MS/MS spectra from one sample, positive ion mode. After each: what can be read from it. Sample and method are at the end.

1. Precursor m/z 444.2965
99.045,"100" C5H7O2+
125.096,"90"
107.086,"82" C8H11+
93.070,"81" C7H9+
81.070,"59" C6H9+
95.086,"59" C7H11+
133.101,"54"
119.086,"51" C9H11+
109.102,"49" C8H13+
95.050,"49" C6H7O+
109.065,"49" C7H9O+
121.101,"48"
83.050,"47" C5H7O+
123.081,"45"
105.070,"39" C8H9+
85.065,"39" C5H9O+
97.065,"39" C6H9O+
151.112,"37" C10H15O+
163.112,"36" C11H15O+
145.101,"35" C11H13+
149.096,"34"
147.117,"34" C11H15+
ID: C23H42NO7+; most likely C23H38O7 as [M+NH4]+. No structure assigned. It comes off at 4.4 min.

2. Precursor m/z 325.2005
95.086,"100" C7H11+
107.086,"89" C8H11+
123.081,"89"
99.081,"77"
289.180,"75"
81.070,"74" C6H9+
93.070,"67" C7H9+
191.107,"63" C12H15O2+ (loss of C6H14O3)
109.102,"61" C8H13+
137.096,"56" C9H13O+ (loss of C9H16O4)
291.195,"54"
307.196,"51"
151.075,"51" C9H11O2+ (loss of C9H18O3)
125.096,"51"
121.101,"50"
109.066,"48"
99.046,"47"
135.082,"45"
167.107,"43" C10H15O2+ (loss of C8H14O3)
95.050,"42" C6H7O+
133.101,"42"
153.091,"42"
ID: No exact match. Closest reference: FA 18:3;O2 ([M+H-H2O]+ 293.2111), shifted by +31.9898 (+O2). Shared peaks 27, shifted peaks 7. Ion formula C18H29O5+. The link is tentative. It comes off at 4.5 min.

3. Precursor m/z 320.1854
155.107,"100" C9H15O2+ (loss of C9H11NO2)
120.081,"49" C8H10N+
95.086,"48" C7H11+
166.086,"39" C9H12NO2+ (loss of C9H14O2)
137.096,"25" C9H13O+ (loss of C9H13NO3)
109.102,"24" C8H13+
119.086,"20" C9H11+
93.070,"16" C7H9+
156.110,"11"
107.086,"10" C8H11+
81.071,"10" C6H9+
99.044,"9" C5H7O2+
109.065,"8" C7H9O+
99.081,"8" C6H11O+
135.081,"7"
123.081,"7"
95.050,"7" C6H7O+
121.103,"7"
85.029,"6" C4H5O2+
113.060,"6" C6H9O2+
111.081,"6" C7H11O+
125.096,"6"
ID: C18H26NO4+; most likely C18H25NO4 as [M+H]+. No structure assigned. It comes off at 4.3 min.

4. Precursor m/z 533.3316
125.096,"100"
97.102,"65" C7H13+
83.086,"64" C6H11+
189.112,"63" C9H17O4+
184.073,"58" C9H12O4+•
175.096,"47" C8H15O4+
373.222,"46" C19H33O7+ (loss of C8H16O3)
111.081,"36" C7H11O+
387.237,"32" C20H35O7+ (loss of C7H14O3)
107.086,"31" C8H11+
227.127,"30" C12H19O4+
217.143,"30" C11H21O4+
245.138,"29" C12H21O5+
355.211,"28" C19H31O6+ (loss of C8H18O4)
129.091,"24" C7H13O2+
104.107,"24"
143.107,"22" C8H15O2+
515.323,"18" C27H47O9+ (loss of H2O)
213.112,"16" C11H17O4+
79.055,"16" C6H7+
171.102,"16" C9H15O3+
157.086,"15" C8H13O3+
ID: Formula only (level 4): C27H48O10, [M+H]+. It comes off at 4.5 min.

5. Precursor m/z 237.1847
151.112,"100" C10H15O+ (loss of C5H10O)
127.112,"75" C8H15O+ (loss of C7H10O)
105.034,"54" C7H5O+ (loss of C8H20O)
163.075,"54"
133.101,"49"
109.065,"32" C7H9O+ (loss of C8H16O)
155.107,"31" C9H15O2+ (loss of C6H10)
145.101,"30"
81.070,"29" C6H9+ (loss of C9H16O2)
107.086,"27" C8H11+ (loss of C7H14O2)
109.102,"22" C8H13+ (loss of C7H12O2)
237.185,"21" C15H25O2+ precursor
95.086,"21" C7H11+ (loss of C8H14O2)
99.081,"20" C6H11O+ (loss of C9H14O)
93.070,"18" C7H9+ (loss of C8H16O2)
105.070,"18" C8H9+ (loss of C7H16O2)
119.086,"17" C9H11+ (loss of C6H14O2)
123.117,"16" C9H15+ (loss of C6H10O2)
125.096,"16"
143.107,"14" C8H15O2+ (loss of C7H10)
152.115,"14"
95.050,"13" C6H7O+ (loss of C9H18O)
ID: Ion formula C15H25O2+; adduct and structure open. It comes off at 4.3 min.

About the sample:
Organism listed for the study: Bike
Mass spectrometer: Q Exactive
Preparation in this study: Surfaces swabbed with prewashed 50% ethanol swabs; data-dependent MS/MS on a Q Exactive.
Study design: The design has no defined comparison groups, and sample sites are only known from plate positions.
Run details: material: swab of bike, helmet or lock surface; setting: bike and helmet surfaces; extract: 50% ethanol swab
Data set: Wide MS Course Human Habitat Group 1
Accession: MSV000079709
